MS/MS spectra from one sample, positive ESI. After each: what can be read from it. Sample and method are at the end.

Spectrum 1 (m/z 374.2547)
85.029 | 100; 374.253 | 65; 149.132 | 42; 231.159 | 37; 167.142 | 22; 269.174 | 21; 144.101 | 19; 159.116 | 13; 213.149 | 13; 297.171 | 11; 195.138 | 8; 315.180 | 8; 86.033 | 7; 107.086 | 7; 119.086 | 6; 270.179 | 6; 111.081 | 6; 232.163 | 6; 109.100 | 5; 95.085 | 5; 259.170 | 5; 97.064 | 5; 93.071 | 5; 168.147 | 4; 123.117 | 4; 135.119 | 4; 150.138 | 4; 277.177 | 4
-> acylcarnitine; CAR 12:1;O2; C19H35NO6; [M+H]+. The places of the oxygens and of any double bond are not determined. Elutes at 4.1 min.
Peaks:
- 85.029 C4H5O2+
- 93.071 C7H9+
- 95.085 C7H11+
- 97.064 C6H9O+
- 107.086 C8H11+
- 111.081 C7H11O+
- 119.086 C9H11+
- 123.117 C9H15+
- 149.132 C11H17+
- 167.142 C11H19O+
- 195.138 C12H19O2+
- 213.149 C12H21O3+
- 231.159 C12H23O4+
- 259.170 C17H23O2+
- 269.174 C15H25O4+
- 297.171 C16H25O5+ (C3H11NO lost)
- 315.180 C16H27O6+ (C3H9N lost)
- 374.253 precursor

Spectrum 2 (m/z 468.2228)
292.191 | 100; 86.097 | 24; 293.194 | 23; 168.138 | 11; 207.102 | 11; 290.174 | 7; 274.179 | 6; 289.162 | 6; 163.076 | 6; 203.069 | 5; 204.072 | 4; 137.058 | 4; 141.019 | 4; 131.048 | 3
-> Likely formula C23H33NO9 ([M+H]+, ion C23H34NO9+). Elutes at 3.9 min.
Peaks:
- 86.097 C5H12N+
- 163.076 C10H11O2+
- 168.138 C10H18NO+
- 207.102 C12H15O3+
- 274.179 C17H24NO2+
- 292.191 C17H26NO3+
Chance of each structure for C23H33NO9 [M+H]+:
- COc1cc(CCCCC(=O)N2CCCCC2)ccc1OC1OC(C(=O)O)C(O)C(O)C1O (in silico) (0.20)
- something else (0.80)

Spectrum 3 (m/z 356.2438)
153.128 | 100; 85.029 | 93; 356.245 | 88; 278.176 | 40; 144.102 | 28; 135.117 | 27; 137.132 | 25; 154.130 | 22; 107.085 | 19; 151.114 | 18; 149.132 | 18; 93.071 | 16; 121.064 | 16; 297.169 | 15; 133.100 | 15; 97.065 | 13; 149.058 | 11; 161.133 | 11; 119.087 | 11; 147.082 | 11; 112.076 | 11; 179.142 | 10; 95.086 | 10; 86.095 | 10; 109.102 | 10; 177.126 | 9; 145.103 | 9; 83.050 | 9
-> acylcarnitine; CAR 12:2;O; C19H33NO5; [M+H]+. Only the carbons, unsaturation and extra oxygens of the chain are known. Elutes at 3.9 min.
Peaks:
- 83.050 C5H7O+
- 85.029 C4H5O2+
- 93.071 C7H9+
- 95.086 C7H11+
- 97.065 C6H9O+
- 107.085 C8H11+
- 109.102 C8H13+
- 112.076 C6H10NO+
- 121.064 C8H9O+
- 135.117 C10H15+
- 137.132 C10H17+
- 144.102 C7H14NO2+
- 149.132 C11H17+
- 153.128 C10H17O+
- 161.133 C12H17+
- 278.176 C16H24NO3+ (C3H10O2 lost)
- 297.169 C16H25O5+ (C3H9N lost)
- 356.245 precursor

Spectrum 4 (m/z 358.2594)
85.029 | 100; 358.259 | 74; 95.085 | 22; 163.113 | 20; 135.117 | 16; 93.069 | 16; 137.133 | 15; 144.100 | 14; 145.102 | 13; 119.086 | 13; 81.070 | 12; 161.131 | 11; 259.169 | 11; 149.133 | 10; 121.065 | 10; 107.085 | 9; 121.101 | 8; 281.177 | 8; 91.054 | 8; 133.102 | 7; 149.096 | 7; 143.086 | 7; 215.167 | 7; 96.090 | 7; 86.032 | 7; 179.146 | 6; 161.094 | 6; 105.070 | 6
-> Composition C19H36NO5+; not identified further. Elutes at 4.1 min.
Peaks:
- 81.070 C6H9+
- 85.029 C4H5O2+
- 91.054 C7H7+
- 93.069 C7H9+
- 95.085 C7H11+
- 105.070 C8H9+
- 107.085 C8H11+
- 119.086 C9H11+
- 121.065 C8H9O+
- 121.101 C9H13+
- 135.117 C10H15+
- 137.133 C10H17+
- 143.086 C11H11+
- 145.102 C11H13+
- 149.096 C10H13O+
- 149.133 C11H17+
- 163.113 C11H15O+
- 259.169 C17H23O2+ (C2H13NO3 lost)
- 358.259 precursor

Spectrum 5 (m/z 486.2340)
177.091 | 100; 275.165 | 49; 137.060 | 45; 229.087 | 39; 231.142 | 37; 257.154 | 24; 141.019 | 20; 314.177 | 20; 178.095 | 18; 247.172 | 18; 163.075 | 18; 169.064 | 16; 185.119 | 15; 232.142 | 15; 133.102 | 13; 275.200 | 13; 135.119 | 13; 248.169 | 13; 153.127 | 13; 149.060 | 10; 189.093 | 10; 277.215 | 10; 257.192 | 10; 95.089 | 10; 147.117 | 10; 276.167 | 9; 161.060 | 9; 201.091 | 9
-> Likely formula C23H32O10 ([M+NH4]+, ion C23H36NO10+). Elutes at 4.3 min.
Peaks:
- 133.102 C10H13+
- 137.060 C8H9O2+
- 141.019 C6H5O4+
- 147.117 C11H15+
- 149.060 C9H9O2+
- 153.127 C10H17O+
- 161.060 C10H9O2+
- 163.075 C10H11O2+
- 177.091 C11H13O2+
- 201.091 C13H13O2+
- 229.087 C14H13O3+
- 257.154 C17H21O2+
- 275.165 C17H23O3+
- 275.200 C18H27O2+
- 277.215 C18H29O2+

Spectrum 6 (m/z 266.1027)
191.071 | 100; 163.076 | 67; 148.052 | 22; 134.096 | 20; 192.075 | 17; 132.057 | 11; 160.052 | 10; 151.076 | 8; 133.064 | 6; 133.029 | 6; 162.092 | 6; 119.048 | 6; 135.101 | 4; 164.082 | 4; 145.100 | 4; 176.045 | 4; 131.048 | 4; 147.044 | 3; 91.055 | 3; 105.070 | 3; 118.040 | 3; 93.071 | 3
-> Level 3: related to the [M+H]+ ion of 3,4-Dimethoxycinnamamide, COc1ccc(C=CC(N)=O)cc1OC, with +C2H2O2 (+58.0055 Da). 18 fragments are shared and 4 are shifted. Likely C13H15NO5, observed as [M+H]+. The scaffold is a hypothesis. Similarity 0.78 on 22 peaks. Elutes at 3.3 min.
Peaks:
- 91.055 C7H7+
- 105.070 C8H9+
- 119.048 C8H7O+
- 132.057 C9H8O+•
- 133.029 C8H5O2+
- 147.044 C9H7O2+
- 148.052 C9H8O2+•
- 163.076 C10H11O2+
- 191.071 C11H11O3+ (C2H5NO2 lost)

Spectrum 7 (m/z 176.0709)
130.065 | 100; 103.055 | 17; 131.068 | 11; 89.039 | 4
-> Composition C10H10NO2+; not identified further. Class: Indoles and derivatives. Elutes at 2.7 min.
Peaks:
- 89.039 C7H5+ (C3H5NO2 lost)
- 103.055 C8H7+ (C2H3NO2 lost)
- 130.065 C9H8N+ (CH2O2 lost)

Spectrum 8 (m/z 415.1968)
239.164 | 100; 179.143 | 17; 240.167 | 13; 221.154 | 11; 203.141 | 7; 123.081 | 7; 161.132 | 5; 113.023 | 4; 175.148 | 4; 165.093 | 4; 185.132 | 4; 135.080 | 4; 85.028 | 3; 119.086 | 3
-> Likely formula C20H30O9 ([M+H]+, ion C20H31O9+). Elutes at 4.1 min.
Peaks:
- 113.023 C5H5O3+
- 123.081 C8H11O+
- 161.132 C12H17+
- 179.143 C12H19O+
- 221.154 C14H21O2+
- 239.164 C14H23O3+

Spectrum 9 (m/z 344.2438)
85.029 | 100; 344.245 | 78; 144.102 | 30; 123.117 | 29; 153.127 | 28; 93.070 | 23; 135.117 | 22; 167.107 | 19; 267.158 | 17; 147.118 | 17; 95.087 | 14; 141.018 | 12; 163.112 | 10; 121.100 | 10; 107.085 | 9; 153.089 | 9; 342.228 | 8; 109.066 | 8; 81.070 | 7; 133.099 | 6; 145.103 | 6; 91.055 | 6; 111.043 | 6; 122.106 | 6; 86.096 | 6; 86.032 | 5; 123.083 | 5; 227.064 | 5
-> [M+H]+ of CAR 11:1;O, C18H33NO5 (rule-based lipid annotation). Elutes at 3.4 min.
Peaks:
- 81.070 C6H9+
- 85.029 C4H5O2+
- 86.096 C5H12N+
- 91.055 C7H7+
- 93.070 C7H9+
- 107.085 C8H11+
- 123.117 C9H15+
- 135.117 C10H15+
- 141.018 C6H5O4+
- 144.102 C7H14NO2+
- 147.118 C11H15+
- 153.127 C10H17O+
- 163.112 C11H15O+
- 167.107 C10H15O2+
- 267.158 C15H23O4+ (C3H11NO lost)
- 344.245 precursor

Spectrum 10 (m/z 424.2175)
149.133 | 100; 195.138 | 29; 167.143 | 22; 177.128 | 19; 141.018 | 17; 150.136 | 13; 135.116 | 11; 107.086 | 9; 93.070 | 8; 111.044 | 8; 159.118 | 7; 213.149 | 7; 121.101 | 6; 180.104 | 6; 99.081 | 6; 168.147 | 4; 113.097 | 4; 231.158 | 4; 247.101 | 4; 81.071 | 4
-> Likely formula C18H30O10 ([M+NH4]+, ion C18H34NO10+). Elutes at 3.5 min.
Peaks:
- 93.070 C7H9+
- 99.081 C6H11O+
- 107.086 C8H11+
- 111.044 C6H7O2+
- 121.101 C9H13+
- 135.116 C10H15+
- 141.018 C6H5O4+
- 149.133 C11H17+
- 167.143 C11H19O+
- 177.128 C12H17O+
- 195.138 C12H19O2+
- 213.149 C12H21O3+

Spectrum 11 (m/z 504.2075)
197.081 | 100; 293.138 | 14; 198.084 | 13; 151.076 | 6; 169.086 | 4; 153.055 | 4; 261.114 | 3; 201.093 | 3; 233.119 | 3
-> Likely formula C22H30O12 ([M+NH4]+, ion C22H34NO12+). Elutes at 3.6 min.
Peaks:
- 151.076 C9H11O2+
- 153.055 C8H9O3+
- 169.086 C9H13O3+
- 197.081 C10H13O4+
- 293.138 C16H21O5+

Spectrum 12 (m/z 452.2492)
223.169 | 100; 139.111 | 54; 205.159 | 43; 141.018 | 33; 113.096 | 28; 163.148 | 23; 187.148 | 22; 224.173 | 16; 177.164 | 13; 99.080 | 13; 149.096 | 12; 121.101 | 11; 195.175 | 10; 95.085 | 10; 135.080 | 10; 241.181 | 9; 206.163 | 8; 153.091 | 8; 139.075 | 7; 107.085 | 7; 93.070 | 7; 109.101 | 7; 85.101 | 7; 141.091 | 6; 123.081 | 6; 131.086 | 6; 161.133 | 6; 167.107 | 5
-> Likely formula C20H34O10 ([M+NH4]+, ion C20H38NO10+). Elutes at 4.0 min.
Peaks:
- 85.101 C6H13+
- 93.070 C7H9+
- 95.085 C7H11+
- 99.080 C6H11O+
- 107.085 C8H11+
- 109.101 C8H13+
- 113.096 C7H13O+
- 121.101 C9H13+
- 123.081 C8H11O+
- 131.086 C10H11+
- 135.080 C9H11O+
- 139.075 C8H11O2+
- 139.111 C9H15O+
- 141.018 C6H5O4+
- 141.091 C8H13O2+
- 149.096 C10H13O+
- 153.091 C9H13O2+
- 161.133 C12H17+
- 163.148 C12H19+
- 167.107 C10H15O2+
- 177.164 C13H21+
- 187.148 C14H19+
- 195.175 C13H23O+
- 205.159 C14H21O+
- 223.169 C14H23O2+
- 241.181 C14H25O3+

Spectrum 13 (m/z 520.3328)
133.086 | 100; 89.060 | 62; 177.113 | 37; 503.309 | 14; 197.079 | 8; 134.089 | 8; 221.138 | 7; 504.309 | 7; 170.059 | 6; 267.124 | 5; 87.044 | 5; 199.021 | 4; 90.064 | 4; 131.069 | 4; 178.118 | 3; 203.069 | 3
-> C22H46O12, seen as [M+NH4]+; assigned to undecaethylene glycol, OCCOCCOCCOCCOCCOCCOCCOCCOCCOCCOCCO. Elutes at 3.2 min.
Peaks:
- 87.044 C4H7O2+
- 89.060 C4H9O2+
- 133.086 C6H13O3+
- 177.113 C8H17O4+
- 221.138 C10H21O5+
- 503.309 C22H47O12+ (NH3 lost)
Chance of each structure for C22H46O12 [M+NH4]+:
- undecaethylene glycol, OCCOCCOCCOCCOCCOCCOCCOCCOCCOCCOCCO (0.92)
- something else (0.08)

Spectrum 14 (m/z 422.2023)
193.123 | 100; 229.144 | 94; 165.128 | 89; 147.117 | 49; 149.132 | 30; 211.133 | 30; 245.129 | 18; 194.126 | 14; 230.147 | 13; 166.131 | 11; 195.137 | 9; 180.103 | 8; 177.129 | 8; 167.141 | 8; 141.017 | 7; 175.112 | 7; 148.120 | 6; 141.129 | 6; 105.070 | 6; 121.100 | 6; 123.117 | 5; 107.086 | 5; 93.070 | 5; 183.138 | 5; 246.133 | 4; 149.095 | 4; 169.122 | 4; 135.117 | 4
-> Likely formula C18H28O10 ([M+NH4]+, ion C18H32NO10+). Elutes at 3.5 min.
Peaks:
- 93.070 C7H9+
- 105.070 C8H9+
- 107.086 C8H11+
- 121.100 C9H13+
- 123.117 C9H15+
- 147.117 C11H15+
- 149.132 C11H17+
- 165.128 C11H17O+
- 175.112 C12H15O+
- 177.129 C12H17O+
- 180.103 C10H14NO2+
- 183.138 C11H19O2+
- 193.123 C12H17O2+
- 211.133 C12H19O3+
- 229.144 C12H21O4+

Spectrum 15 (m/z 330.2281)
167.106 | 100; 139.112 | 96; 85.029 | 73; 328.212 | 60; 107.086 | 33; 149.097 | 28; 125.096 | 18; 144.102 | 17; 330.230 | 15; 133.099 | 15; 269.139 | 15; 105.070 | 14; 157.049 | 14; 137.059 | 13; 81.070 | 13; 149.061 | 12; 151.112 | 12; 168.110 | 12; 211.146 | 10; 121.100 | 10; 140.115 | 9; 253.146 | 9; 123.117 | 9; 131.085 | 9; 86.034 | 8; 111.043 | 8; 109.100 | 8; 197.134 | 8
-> acylcarnitine; CAR 10:1;O; C17H31NO5; [M+H]+. The places of the oxygens and of any double bond are not determined. Elutes at 3.3 min.
Peaks:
- 81.070 C6H9+
- 85.029 C4H5O2+
- 105.070 C8H9+
- 107.086 C8H11+
- 111.043 C6H7O2+
- 123.117 C9H15+
- 125.096 C8H13O+
- 131.085 C10H11+
- 137.059 C8H9O2+
- 139.112 C9H15O+
- 144.102 C7H14NO2+
- 151.112 C10H15O+
- 157.049 C7H9O4+
- 167.106 C10H15O2+
- 330.230 precursor

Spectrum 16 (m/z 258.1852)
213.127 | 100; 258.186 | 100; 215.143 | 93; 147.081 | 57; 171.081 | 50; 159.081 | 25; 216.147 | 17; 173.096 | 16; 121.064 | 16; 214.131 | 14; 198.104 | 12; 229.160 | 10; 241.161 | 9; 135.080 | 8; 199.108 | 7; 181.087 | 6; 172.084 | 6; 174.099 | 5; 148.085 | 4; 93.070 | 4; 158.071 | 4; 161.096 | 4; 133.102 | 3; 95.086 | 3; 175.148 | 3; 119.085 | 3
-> Composition C17H24NO+; not identified further. Class: Morphinans. Elutes at 3.9 min.
Peaks:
- 93.070 C7H9+
- 135.080 C9H11O+
- 147.081 C10H11O+
- 159.081 C11H11O+ (C6H13N lost)
- 171.081 C12H11O+ (C5H13N lost)
- 173.096 C12H13O+ (C5H11N lost)
- 198.104 C14H14O+•
- 213.127 C15H17O+ (C2H7N lost)
- 215.143 C15H19O+ (C2H5N lost)
- 258.186 precursor

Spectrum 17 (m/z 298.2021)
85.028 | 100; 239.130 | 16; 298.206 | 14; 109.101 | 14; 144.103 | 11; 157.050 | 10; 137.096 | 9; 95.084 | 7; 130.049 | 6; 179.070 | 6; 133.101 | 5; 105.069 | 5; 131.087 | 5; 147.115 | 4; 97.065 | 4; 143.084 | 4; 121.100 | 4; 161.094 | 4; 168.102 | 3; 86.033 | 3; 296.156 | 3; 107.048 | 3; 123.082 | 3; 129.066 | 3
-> Composition C16H28NO4+; not identified further. Elutes at 3.8 min.
Peaks:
- 85.028 C4H5O2+
- 105.069 C8H9+
- 109.101 C8H13+
- 130.049 C5H8NO3+
- 133.101 C10H13+
- 137.096 C9H13O+
- 144.103 C7H14NO2+
- 157.050 C7H9O4+

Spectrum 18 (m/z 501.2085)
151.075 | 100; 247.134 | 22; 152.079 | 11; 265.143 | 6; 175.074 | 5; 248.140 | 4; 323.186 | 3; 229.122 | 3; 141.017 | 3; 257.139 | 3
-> No annotation. Elutes at 3.7 min.

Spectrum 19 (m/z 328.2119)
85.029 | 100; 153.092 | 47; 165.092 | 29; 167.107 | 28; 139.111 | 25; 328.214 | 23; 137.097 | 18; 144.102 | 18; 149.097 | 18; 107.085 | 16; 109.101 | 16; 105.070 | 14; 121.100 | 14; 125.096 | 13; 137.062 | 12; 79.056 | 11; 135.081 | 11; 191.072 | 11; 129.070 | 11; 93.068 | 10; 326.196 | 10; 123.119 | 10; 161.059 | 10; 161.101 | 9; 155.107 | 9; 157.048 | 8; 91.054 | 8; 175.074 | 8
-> [M+H]+ of CAR 10:2;O, C17H29NO5 (rule-based lipid annotation). Elutes at 3.1 min.
Peaks:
- 85.029 C4H5O2+
- 91.054 C7H7+
- 105.070 C8H9+
- 107.085 C8H11+
- 109.101 C8H13+
- 125.096 C8H13O+
- 129.070 C10H9+
- 135.081 C9H11O+
- 137.097 C9H13O+
- 139.111 C9H15O+
- 144.102 C7H14NO2+
- 149.097 C10H13O+
- 155.107 C9H15O2+
- 161.059 C10H9O2+
- 165.092 C10H13O2+
- 167.107 C10H15O2+
- 328.214 precursor

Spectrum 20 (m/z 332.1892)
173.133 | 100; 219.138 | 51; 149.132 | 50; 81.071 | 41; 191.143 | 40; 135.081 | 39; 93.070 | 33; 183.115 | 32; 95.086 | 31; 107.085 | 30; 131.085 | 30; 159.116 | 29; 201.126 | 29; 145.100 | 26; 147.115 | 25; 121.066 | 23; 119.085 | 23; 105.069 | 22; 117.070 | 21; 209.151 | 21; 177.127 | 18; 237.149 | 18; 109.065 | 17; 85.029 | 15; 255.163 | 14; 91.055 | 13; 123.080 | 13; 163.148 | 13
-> Composition C16H30NO4S+; not identified further. Elutes at 4.0 min.
Peaks:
- 81.071 C6H9+
- 85.029 C4H5O2+
- 91.055 C7H7+
- 93.070 C7H9+
- 95.086 C7H11+
- 105.069 C8H9+
- 107.085 C8H11+
- 109.065 C7H9O+
- 117.070 C9H9+
- 119.085 C9H11+
- 121.066 C8H9O+
- 123.080 C8H11O+
- 131.085 C10H11+
- 135.081 C9H11O+
- 145.100 C11H13+
- 149.132 C11H17+
- 159.116 C12H15+
- 163.148 C12H19+
- 173.133 C13H17+
- 177.127 C12H17O+
- 191.143 C13H19O+
- 219.138 C14H19O2+
- 237.149 C14H21O3+ (C2H9NOS lost)

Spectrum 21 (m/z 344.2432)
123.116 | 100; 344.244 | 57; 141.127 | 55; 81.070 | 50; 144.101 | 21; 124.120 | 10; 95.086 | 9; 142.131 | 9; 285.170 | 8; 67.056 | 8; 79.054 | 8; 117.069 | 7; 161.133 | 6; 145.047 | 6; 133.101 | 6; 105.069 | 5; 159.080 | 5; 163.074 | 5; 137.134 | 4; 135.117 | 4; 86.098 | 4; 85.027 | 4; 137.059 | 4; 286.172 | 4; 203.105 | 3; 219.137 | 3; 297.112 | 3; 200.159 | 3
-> Composition C18H34NO5+; not identified further. Elutes at 4.2 min.
Peaks:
- 79.054 C6H7+
- 81.070 C6H9+
- 95.086 C7H11+
- 123.116 C9H15+
- 133.101 C10H13+
- 135.117 C10H15+
- 141.127 C9H17O+
- 159.080 C11H11O+
- 161.133 C12H17+
- 285.170 C15H25O5+ (C3H9N lost)
- 344.244 precursor

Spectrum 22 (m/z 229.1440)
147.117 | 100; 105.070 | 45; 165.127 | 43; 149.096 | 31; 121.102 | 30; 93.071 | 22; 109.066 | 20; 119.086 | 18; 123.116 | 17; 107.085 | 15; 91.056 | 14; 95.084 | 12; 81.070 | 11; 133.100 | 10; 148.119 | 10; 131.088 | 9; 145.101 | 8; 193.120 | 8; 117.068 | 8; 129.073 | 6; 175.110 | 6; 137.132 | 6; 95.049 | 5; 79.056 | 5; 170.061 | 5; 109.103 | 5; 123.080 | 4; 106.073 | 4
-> Level 3: C12H20O4 | [M+H]+ | FA 12:2;O2 or isomer. The places of the oxygens and of any double bond are not determined. (fatty acid). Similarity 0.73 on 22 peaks. Elutes at 3.3 min.
Peaks:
- 81.070 C6H9+
- 95.049 C6H7O+
- 105.070 C8H9+
- 119.086 C9H11+
- 121.102 C9H13+
- 123.080 C8H11O+
- 123.116 C9H15+
- 133.100 C10H13+ (C2H8O4 lost)
- 137.132 C10H17+ (C2H4O4 lost)
- 147.117 C11H15+ (CH6O4 lost)
- 165.127 C11H17O+ (CH2O2 + H2O lost)

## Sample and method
Organism: Homo sapiens
Instrument: maXis
Material: urine
Treatment: storage in fridge for 24 hours
Project: Urine Storage Study 5.16.22
